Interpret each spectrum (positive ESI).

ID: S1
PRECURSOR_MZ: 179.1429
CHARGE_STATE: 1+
121.101,100 [C9H13+ (loss of C3H6O)]|161.132,84 [C12H17+ (loss of H2O)]|119.085,59 [C9H11+ (loss of C3H8O)]|105.070,34 [C8H9+ (loss of C4H10O)]|179.143,34 [precursor]|133.101,33 [C10H13+ (loss of C2H6O)]
93.070,26 [C7H9+ (loss of C5H10O)]|161.096,15|107.086,15 [C8H11+ (loss of C4H8O)]|81.070,12 [C6H9+ (loss of C6H10O)]|91.054,9 [C7H7+ (loss of C5H12O)]|137.096,9 [C9H13O+ (loss of C3H6)]
123.080,9 [C8H11O+ (loss of C4H8)]|95.086,8 [C7H11+ (loss of C5H8O)]|56.965,8|133.065,7|120.089,6|109.101,6 [C8H13+ (loss of C4H6O)]
109.065,5 [C7H9O+ (loss of C5H10)]|147.056,5|69.070,5 [C5H9+]|162.137,5
//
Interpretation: Likely formula C12H18O ([M+H]+, ion C12H19O+). Observed at 177 s.

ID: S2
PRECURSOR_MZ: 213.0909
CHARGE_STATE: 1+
119.049,100 [C8H7O+ (loss of C6H6O)]|91.054,49 [C7H7+]|213.091,21 [precursor]|167.086,8 [C13H11+ (loss of CH2O2)]|195.080,8 [C14H11O+ (loss of H2O)]|107.049,6 [C7H7O+]
177.070,5 [C14H9+ (loss of 2 H2O)]|120.058,4|95.049,3|152.062,2|198.068,2
//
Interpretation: Composition C14H13O2+; not identified further. Class: Stilbenes. Observed at 215 s.

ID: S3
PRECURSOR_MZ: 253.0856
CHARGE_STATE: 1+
225.091,100 [C15H13O2+ (loss of CO)]|253.086,54 [precursor]|207.080,36 [C15H11O+ (loss of CH2O2)]|179.086,32 [C14H11+ (loss of C2H2O3)]|197.096,15 [C14H13O+ (loss of C2O2)]|211.076,14 [C14H11O2+ (loss of C2H2O)]
210.068,13 [C14H10O2+•]|197.060,13 [C13H9O2+ (loss of C3H4O)]|235.075,11 [C16H11O2+ (loss of H2O)]|67.018,10 [C4H3O+]|131.049,7 [C9H7O+]|226.094,6
183.080,6 [C13H11O+ (loss of C3H2O2)]|178.078,5|235.180,5|107.049,5 [C7H7O+]|182.072,4|208.085,4
229.093,4|157.065,4|167.085,4|247.103,3
//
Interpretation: Composition C16H13O3+; not identified further. Observed at 192 s.

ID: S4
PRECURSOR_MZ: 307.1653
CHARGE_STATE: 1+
289.155,100 [C16H21N2O3+ (loss of H2O)]|150.055,85 [C8H8NO2+]|272.128,77 [C16H18NO3+ (loss of H2O + NH3)]|122.060,56 [C7H8NO+]|164.071,35 [C9H10NO2+]|138.091,35 [C8H12NO+]
230.117,34 [C14H16NO2+ (loss of C2H7NO2)]|244.134,28 [C15H18NO2+ (loss of CH5NO2)]|140.107,25 [C8H14NO+]|290.139,25 [C16H20NO4+ (loss of NH3)]|97.065,20 [C6H9O+]|121.066,11 [C8H9O+]
108.044,10 [C6H6NO+]|202.123,10 [C13H16NO+]|136.075,9 [C8H10NO+]|249.110,8|230.097,7|216.138,7 [C14H18NO+ (loss of C2H5NO3)]
67.055,7 [C5H7+]|193.121,7|91.864,7|79.961,6
//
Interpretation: Composition C16H23N2O4+; not identified further. Observed at 210 s.

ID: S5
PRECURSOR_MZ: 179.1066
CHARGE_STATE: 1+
119.085,100 [C9H11+ (loss of C2H4O2)]|133.101,35 [C10H13+ (loss of CH2O2)]|179.107,32 [precursor]|91.054,17 [C7H7+ (loss of C4H8O2)]|137.096,16 [C9H13O+ (loss of C2H2O)]|161.096,16 [C11H13O+ (loss of H2O)]
105.070,8 [C8H9+ (loss of C3H6O2)]|117.070,8 [C9H9+ (loss of C2H6O2)]|56.965,6|119.049,4 [C8H7O+ (loss of C3H8O)]|107.085,3|151.112,3
58.066,3|131.975,2|95.086,2|162.040,2|80.972,2|71.017,2
//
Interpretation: Likely formula C11H14O2 ([M+H]+, ion C11H15O2+). Observed at 161 s.

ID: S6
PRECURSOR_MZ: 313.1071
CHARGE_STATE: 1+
123.044,100 [C7H7O2+]|201.054,26 [C12H9O3+]|173.059,13 [C11H9O2+]|267.101,9 [C17H15O3+ (loss of CH2O2)]|219.065,8 [C12H11O4+ (loss of C6H6O)]|159.045,8 [C10H7O2+]
287.060,7|147.044,7 [C9H7O2+]|253.085,6 [C16H13O3+ (loss of C2H4O2)]|98.858,5|107.049,5 [C7H7O+]|277.084,5
51.065,4
//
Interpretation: Composition C18H17O5+; not identified further. Observed at 180 s.

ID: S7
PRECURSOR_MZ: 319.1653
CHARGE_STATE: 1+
166.086,100 [C9H12NO2+]|148.076,69 [C9H10NO+]|194.081,39 [C10H12NO3+]|273.160,27 [C16H21N2O2+ (loss of CH2O2)]|231.149,11 [C14H19N2O+ (loss of C3H4O3)]|136.075,7 [C8H10NO+]
138.092,5 [C8H12NO+]|253.197,5|249.021,4|114.917,4|126.856,4
//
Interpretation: Likely formula C17H22N2O4 ([M+H]+, ion C17H23N2O4+). Observed at 210 s.

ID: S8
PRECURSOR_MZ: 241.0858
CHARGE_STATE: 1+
147.044,100 [C9H7O2+ (loss of C6H6O)]|241.086,90 [precursor]|199.075,70 [C13H11O2+ (loss of C2H2O)]|119.049,35 [C8H7O+]|213.091,27 [C14H13O2+ (loss of CO)]|195.081,13 [C14H11O+ (loss of CH2O2)]
148.047,5|223.076,5 [C15H11O2+ (loss of H2O)]|107.049,4 [C7H7O+]|167.086,4 [C13H11+ (loss of C2H2O3)]|177.070,3|185.049,3
200.079,3|167.038,3|91.054,2|91.866,2
//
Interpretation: Likely formula C15H12O3 ([M+H]+, ion C15H13O3+). Observed at 215 s.
Chance of each structure for C15H12O3 [M+H]+: 2,3-bis(4-hydroxyphenyl)prop-2-enal, O=CC(=Cc1ccc(O)cc1)c1ccc(O)cc1 (0.06); 3,3-bis(4-hydroxyphenyl)prop-2-enal, O=CC=C(c1ccc(O)cc1)c1ccc(O)cc1 (0.03); 3-(4-hydroxyphenyl)-1H-isochromen-7-ol, Oc1ccc(C2=Cc3ccc(O)cc3CO2)cc1 (0.03); none of these (0.88)

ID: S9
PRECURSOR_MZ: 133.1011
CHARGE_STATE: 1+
133.101,100 [precursor]|105.070,95 [C8H9+ (loss of C2H4)]|91.054,38 [C7H7+ (loss of C3H6)]|106.073,5|131.085,5|103.054,4 [C8H7+ (loss of C2H6)]
106.066,3|93.070,3|79.054,3|90.947,3
//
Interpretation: Composition C10H13+; not identified further. Observed at 172 s.

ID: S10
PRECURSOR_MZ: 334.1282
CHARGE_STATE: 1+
271.096,100 [C16H15O4+ (loss of CH5NO2)]|299.091,76 [C17H15O5+ (loss of H2O + NH3)]|253.086,61 [C16H13O3+ (loss of CH7NO3)]|225.091,45 [C15H13O2+]|257.081,21 [C15H13O4+ (loss of C2H7NO2)]|281.081,9 [C17H13O4+ (loss of 2 H2O + NH3)]
272.100,7|226.095,7|300.095,6|211.076,5 [C14H11O2+]|174.015,5|189.026,4
50.011,3
//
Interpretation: Composition C17H20NO6+; not identified further. Observed at 191 s.

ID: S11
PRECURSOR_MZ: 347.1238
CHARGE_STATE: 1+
329.113,100 [C17H17N2O5+ (loss of H2O)]|204.063,57|311.103,52 [C17H15N2O4+ (loss of 2 H2O)]|347.122,52 [precursor]|283.108,22 [C16H15N2O3+ (loss of CH2O2 + H2O)]|148.073,16
333.137,10|330.116,10|273.087,8 [C14H13N2O4+ (loss of C3H6O2)]|319.130,8|295.096,7|151.058,7
100.964,6
//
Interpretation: Best ion formula, uncertain: C17H19N2O6+. Observed at 187 s.

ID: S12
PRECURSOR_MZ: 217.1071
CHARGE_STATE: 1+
155.070,100 [C8H11O3+ (loss of C2H6O2)]|217.107,50 [precursor]|111.044,46 [C6H7O2+]|173.081,41 [C8H13O4+ (loss of C2H4O)]|157.026,23|83.049,22 [C5H7O+]
129.055,13 [C6H9O3+ (loss of C4H8O2)]|55.055,11 [C4H7+]|127.075,8 [C7H11O2+ (loss of C3H6O3)]|85.065,8 [C5H9O+]|101.060,7 [C5H9O2+]|83.086,7 [C6H11+]
158.029,5|87.044,5 [C4H7O2+]|199.096,5 [C10H15O4+ (loss of H2O)]|89.060,4 [C4H9O2+]|143.086,4|180.231,4
137.073,4|167.995,3|84.971,3|170.904,3
//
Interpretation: Composition C10H17O5+; not identified further. Observed at 161 s.

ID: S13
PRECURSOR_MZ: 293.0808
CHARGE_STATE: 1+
293.081,100 [precursor]|247.075,83 [C17H11O2+ (loss of CH2O2)]|275.071,40 [C18H11O3+ (loss of H2O)]|265.085,27 [C17H13O3+ (loss of CO)]|237.089,7|219.081,7 [C16H11O+ (loss of C2H2O3)]
191.083,6|91.866,6|144.842,5
//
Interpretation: Composition C18H13O4+; not identified further. Observed at 186 s.

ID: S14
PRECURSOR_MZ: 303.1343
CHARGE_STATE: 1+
257.128,100 [C15H17N2O2+ (loss of CH2O2)]|285.123,88 [C16H17N2O3+ (loss of H2O)]|259.070,22|243.113,21 [C14H15N2O2+ (loss of C2H4O2)]|258.132,16|229.134,14 [C14H17N2O+ (loss of C2H2O3)]
177.054,12 [C10H9O3+]|212.110,11|220.814,10
//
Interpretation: Likely formula C16H18N2O4 ([M+H]+, ion C16H19N2O4+). Observed at 215 s.
Chance of each structure for C16H18N2O4 [M+H]+: C=CC1=C(C)C(=CC2=C(C)C(CCC(=O)O)C(=O)N2)NC1=O (0.38); C=CC1=C(C)C(=O)NC1=CC1=C(C)C(CCC(=O)O)C(=O)N1 (0.35); none of these (0.27)

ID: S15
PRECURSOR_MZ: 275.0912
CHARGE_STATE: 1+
229.086,100 [C14H13O3+ (loss of CH2O2)]|135.044,36 [C8H7O2+]|119.049,19 [C8H7O+]|107.049,17 [C7H7O+]|211.075,11 [C14H11O2+ (loss of CH2O2 + H2O)]|257.081,7 [C15H13O4+ (loss of H2O)]
91.054,7 [C7H7+]|230.089,7|111.044,6 [C6H7O2+]|183.080,6 [C13H11O+ (loss of C2H4O4)]|187.075,4|91.869,4
184.204,3|193.065,3|145.064,3|275.093,3 [precursor]|78.030,3
//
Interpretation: Likely formula C15H14O5 ([M+H]+, ion C15H15O5+). Class: Stilbenes. Observed at 180 s.

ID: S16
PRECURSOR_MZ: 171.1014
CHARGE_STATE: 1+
97.101,100 [C7H13+ (loss of C2H2O3)]|55.055,97 [C4H7+]|83.086,62 [C6H11+ (loss of C3H4O3)]|125.096,34 [C8H13O+ (loss of CH2O2)]|148.977,30|107.085,23 [C8H11+ (loss of CH2O2 + H2O)]
79.054,22 [C6H7+ (loss of C3H8O3)]|81.070,21 [C6H9+ (loss of C3H6O3)]|130.966,15|67.055,15 [C5H7+]|69.070,13 [C5H9+]|56.965,10
89.071,9|100.112,7|55.018,7 [C3H3O+]|93.070,7 [C7H9+ (loss of C2H6O3)]|69.034,7 [C4H5O+]|89.940,6
101.096,6 [C6H13O+ (loss of C3H2O2)]|156.092,6|72.044,5|107.950,5
//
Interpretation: Composition C9H15O3+; not identified further. Observed at 192 s.

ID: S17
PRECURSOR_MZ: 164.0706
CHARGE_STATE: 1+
136.076,100 [C8H10NO+ (loss of CO)]|107.086,26|164.070,19 [precursor]|121.101,14|93.070,13 [C7H9+ (loss of C2HNO2)]|113.964,13
141.978,9|91.054,8 [C7H7+ (loss of C2H3NO2)]|95.085,7|137.079,6|147.044,6 [C9H7O2+ (loss of NH3)]|81.070,5 [C6H9+ (loss of C3HNO2)]
69.070,5|105.070,4 [C8H9+ (loss of CHNO2)]|79.054,4 [C6H7+ (loss of C3H3NO2)]|108.089,4|119.085,4|131.974,4
135.117,3|72.937,3|136.120,3|140.071,2
//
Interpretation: Composition C9H10NO2+; not identified further. Observed at 168 s.
Chance of each structure for C9H11NO3 [M+H-H2O]+: Tyrosine, NC(Cc1ccc(O)cc1)C(=O)O (0.15); 2-(2-imino-6-oxocyclohexylidene)propanoic acid, CC(C(=O)O)=C1C(=N)CCCC1=O (0.05); CC(=O)c1c(CO)cnc(C)c1O (0.04); 3-Hydroxyphenylalanine, NC(Cc1cccc(O)c1)C(=O)O (0.03); none of these (0.73)

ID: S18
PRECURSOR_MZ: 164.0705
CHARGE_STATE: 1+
136.076,100 [C8H10NO+ (loss of CO)]|164.070,26 [precursor]|113.964,20|147.117,17|93.070,9 [C7H9+ (loss of C2HNO2)]|81.070,9 [C6H9+ (loss of C3HNO2)]
141.978,8|105.070,8 [C8H9+ (loss of CHNO2)]|131.974,7|91.054,7 [C7H7+ (loss of C2H3NO2)]|107.085,7|121.101,7
119.085,6|137.079,6|72.937,5|147.044,5 [C9H7O2+ (loss of NH3)]|95.086,4|95.049,4 [C6H7O+ (loss of C3H3NO)]
67.055,4 [C5H7+ (loss of C4H3NO2)]|79.055,4|97.065,4|142.027,3
//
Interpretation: Composition C9H10NO2+; not identified further. Observed at 199 s.
Chance of each structure for C9H11NO3 [M+H-H2O]+: Tyrosine, NC(Cc1ccc(O)cc1)C(=O)O (0.15); 2-(2-imino-6-oxocyclohexylidene)propanoic acid, CC(C(=O)O)=C1C(=N)CCCC1=O (0.05); CC(=O)c1c(CO)cnc(C)c1O (0.04); 3-Hydroxyphenylalanine, NC(Cc1cccc(O)c1)C(=O)O (0.03); none of these (0.73)

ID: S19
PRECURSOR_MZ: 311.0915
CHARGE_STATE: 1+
247.076,100 [C17H11O2+ (loss of CH2O2 + H2O)]|265.086,76 [C17H13O3+ (loss of CH2O2)]|293.081,26 [C18H13O4+ (loss of H2O)]|107.049,14 [C7H7O+]|248.079,11|311.090,8 [precursor]
237.091,8 [C16H13O2+ (loss of C2H2O3)]|126.092,7|266.090,6|221.095,5 [C16H13O+ (loss of C2H2O4)]|205.004,4|141.922,4
65.030,4|71.102,3|68.081,3
//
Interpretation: Composition C18H15O5+; not identified further. Observed at 185 s.

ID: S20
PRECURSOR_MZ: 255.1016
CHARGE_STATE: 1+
225.091,100 [C15H13O2+ (loss of CH2O)]|213.091,63 [C14H13O2+ (loss of C2H2O)]|183.080,37 [C13H11O+ (loss of C3H4O2)]|209.095,31 [C15H13O+ (loss of CH2O2)]|185.096,26 [C13H13O+ (loss of C3H2O2)]|167.085,14 [C13H11+ (loss of C3H4O3)]
255.101,12 [precursor]|226.095,8|191.085,8 [C15H11+ (loss of CH2O2 + H2O)]|181.101,8 [C14H13+ (loss of C2H2O3)]|194.073,8|123.044,6 [C7H7O2+]
181.066,6|107.050,6 [C7H7O+]|145.065,6 [C10H9O+]|197.097,5 [C14H13O+ (loss of C2H2O2)]|130.890,5|232.928,5
97.064,5 [C6H9O+]|83.893,4
//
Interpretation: Likely formula C16H14O3 ([M+H]+, ion C16H15O3+). Observed at 198 s.

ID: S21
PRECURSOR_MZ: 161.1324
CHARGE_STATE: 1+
161.132,100 [precursor]|119.085,69 [C9H11+ (loss of C3H6)]|105.070,36 [C8H9+ (loss of C4H8)]|133.101,23 [C10H13+ (loss of C2H4)]|81.070,7 [C6H9+ (loss of C6H8)]|91.054,6 [C7H7+ (loss of C5H10)]
69.070,6 [C5H9+ (loss of C7H8)]|93.069,4 [C7H9+ (loss of C5H8)]|67.054,3 [C5H7+ (loss of C7H10)]|55.055,3 [C4H7+]|131.085,3 [C10H11+ (loss of C2H6)]|84.960,3
106.073,3|120.089,3|142.917,2|149.912,2|67.039,1
//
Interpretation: Composition C12H17+; not identified further. Observed at 172 s.

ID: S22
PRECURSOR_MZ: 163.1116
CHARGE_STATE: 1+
163.112,100 [precursor]|135.117,39 [C10H15+ (loss of CO)]|79.054,31 [C6H7+ (loss of C5H8O)]|107.086,29 [C8H11+ (loss of C3H4O)]|119.086,29 [C9H11+ (loss of C2H4O)]|93.070,24 [C7H9+ (loss of C4H6O)]
139.982,24|113.964,22|145.101,18 [C11H13+ (loss of H2O)]|135.044,17|117.069,14 [C9H9+ (loss of C2H6O)]|131.974,13
135.081,12 [C9H11O+ (loss of C2H4)]|121.101,12 [C9H13+ (loss of C2H2O)]|105.070,11 [C8H9+ (loss of C3H6O)]|91.054,10 [C7H7+ (loss of C4H8O)]|107.049,9 [C7H7O+ (loss of C4H8)]|136.075,9
72.937,8|81.070,8 [C6H9+ (loss of C5H6O)]|116.966,7|67.055,7 [C5H7+ (loss of C6H8O)]
//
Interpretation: Composition C11H15O+; not identified further. Observed at 158 s.

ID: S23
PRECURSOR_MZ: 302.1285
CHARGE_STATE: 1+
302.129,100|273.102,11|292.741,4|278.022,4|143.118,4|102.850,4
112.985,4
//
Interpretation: No annotation. Observed at 165 s.

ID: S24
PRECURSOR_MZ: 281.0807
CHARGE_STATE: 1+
263.070,100 [C17H11O3+ (loss of H2O)]|237.091,91 [C16H13O2+ (loss of CO2)]|219.080,88 [C16H11O+ (loss of CH2O3)]|253.086,42 [C16H13O3+ (loss of CO)]|191.085,27 [C15H11+ (loss of C2H2O4)]|144.057,23 [C10H8O+•]
209.096,18 [C15H13O+ (loss of C2O3)]|235.075,17 [C16H11O2+ (loss of CH2O2)]|281.080,15 [precursor]|229.075,9|220.084,8|143.049,8 [C10H7O+]
264.074,8|238.094,8|115.055,7 [C9H7+]|107.049,7 [C7H7O+]|207.080,6 [C15H11O+ (loss of C2H2O3)]|181.101,6 [C14H13+ (loss of C3O4)]
131.049,6 [C9H7O+]|225.091,5 [C15H13O2+ (loss of C2O2)]|181.065,5 [C13H9O+]|194.073,4
//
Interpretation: Composition C17H13O4+; not identified further. Observed at 190 s.

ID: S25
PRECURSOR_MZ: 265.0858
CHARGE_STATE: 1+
247.075,100 [C17H11O2+ (loss of H2O)]|265.086,38 [precursor]|237.091,13 [C16H13O2+ (loss of CO)]|248.080,7|199.981,4|109.064,4
85.020,4|200.001,4|95.050,3|55.023,3
//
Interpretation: Likely formula C17H12O3 ([M+H]+, ion C17H13O3+). Observed at 186 s.

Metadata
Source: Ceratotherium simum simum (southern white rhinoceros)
Acquired on: Q Exactive
This injection: sex: male; health: healthy; material: feces; extract: methanol-water (1:1); method: C18 reverse phase, positive ESI, Q Exactive
Study: SD Zoo - Rhino fecal samples 2019
Tags: Rhino, fecal
Accession: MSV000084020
